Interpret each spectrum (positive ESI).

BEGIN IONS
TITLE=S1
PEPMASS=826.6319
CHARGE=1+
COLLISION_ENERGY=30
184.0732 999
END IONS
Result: Likely formula C47H88NO8P ([M+H]+, ion C47H89NO8P+). Confidence 0.99. It comes off at 917 s.
Peak assignments: m/z 184.0732 C5H15NO4P+

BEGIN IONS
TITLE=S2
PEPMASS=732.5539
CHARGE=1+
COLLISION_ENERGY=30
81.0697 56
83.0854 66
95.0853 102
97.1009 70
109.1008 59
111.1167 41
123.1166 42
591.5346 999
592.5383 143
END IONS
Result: PE 35:1, C40H78NO8P, [M+H]+; phosphatidylethanolamine by its class-specific fragments. It comes off at 915 s.
Peak assignments: m/z 81.0697 C6H9+; m/z 83.0854 C6H11+; m/z 95.0853 C7H11+; m/z 97.1009 C7H13+; m/z 109.1008 C8H13+; m/z 111.1167 C8H15+; m/z 123.1166 C9H15+; m/z 591.5346 C38H71O4+

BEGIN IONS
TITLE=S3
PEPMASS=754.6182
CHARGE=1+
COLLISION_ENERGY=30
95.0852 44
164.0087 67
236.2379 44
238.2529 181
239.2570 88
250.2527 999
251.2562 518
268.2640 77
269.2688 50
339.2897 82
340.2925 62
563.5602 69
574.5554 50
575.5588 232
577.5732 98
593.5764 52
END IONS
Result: Likely formula C44H83NO8 ([M+H]+, ion C44H84NO8+). Likely class: Sphingolipids. Confidence 0.94. It comes off at 919 s.
Peak assignments: m/z 95.0852 C7H11+; m/z 238.2529 C16H32N+; m/z 250.2527 C17H32N+; m/z 268.2640 C17H34NO+; m/z 339.2897 C21H39O3+; m/z 574.5554 C38H72NO2+

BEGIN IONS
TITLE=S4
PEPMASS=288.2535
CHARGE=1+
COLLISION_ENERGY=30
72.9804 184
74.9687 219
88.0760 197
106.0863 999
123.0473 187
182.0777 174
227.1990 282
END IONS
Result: [M+H]+ of C16H33NO3: Lauryl diethanolamide, CCCCCCCCCCCC(=O)N(CCO)CCO, or an isomer much like it. Confidence 0.94. It comes off at 919 s.
Structure candidates for C16H33NO3 [M+H]+, most likely first: Lauryl diethanolamide, CCCCCCCCCCCC(=O)N(CCO)CCO, p=15%; other, p=85%
Peak assignments: m/z 88.0760 C4H10NO+; m/z 106.0863 C4H12NO2+

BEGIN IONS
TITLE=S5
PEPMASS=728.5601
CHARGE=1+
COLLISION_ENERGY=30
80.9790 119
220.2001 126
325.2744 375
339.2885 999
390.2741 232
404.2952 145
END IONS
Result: Ion formula C41H79NO7P+; adduct and structure open. Likely class: Glycerophospholipids. Confidence 0.97. It comes off at 917 s.
Peak assignments: m/z 339.2885 C21H39O3+

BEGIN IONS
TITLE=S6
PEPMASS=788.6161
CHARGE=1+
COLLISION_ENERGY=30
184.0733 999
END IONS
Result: Likely formula C44H86NO8P ([M+H]+, ion C44H87NO8P+). Confidence 0.99. It comes off at 915 s.
Peak assignments: m/z 184.0733 C5H15NO4P+

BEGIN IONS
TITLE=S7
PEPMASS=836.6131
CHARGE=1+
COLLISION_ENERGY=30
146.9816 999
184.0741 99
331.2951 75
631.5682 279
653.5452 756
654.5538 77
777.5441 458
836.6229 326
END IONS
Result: [M+Na]+ of PC 38:2, C46H88NO8P. This ion alone may not settle the call. Confidence 0.91. It comes off at 915 s.
Peak assignments: m/z 146.9816 C2H5NaO4P+; m/z 631.5682 C44H73NO+•; m/z 654.5538 C37H78NNaO4P+

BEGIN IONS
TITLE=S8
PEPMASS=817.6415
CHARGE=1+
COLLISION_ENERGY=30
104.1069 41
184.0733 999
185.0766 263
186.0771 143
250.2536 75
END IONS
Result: Ion formula C45H90N2O8P+; adduct and structure open. This ion alone may not settle the call. Confidence 0.90. It comes off at 919 s.
Peak assignments: m/z 104.1069 C5H14NO+; m/z 184.0733 C5H15NO4P+

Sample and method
Source: Caenorhabditis elegans
Acquired on: Thermo Orbitrap ID-X Tribrid
Method: positive mode lipidomics, C18
Material: whole worms (day 1 adults)
Time: day 1 adult
Medium: NGM plates with OP50, 51 mM NaCl
Genotype: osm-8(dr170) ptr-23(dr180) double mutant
Run details: sample source: C.Elegans tissue
Project: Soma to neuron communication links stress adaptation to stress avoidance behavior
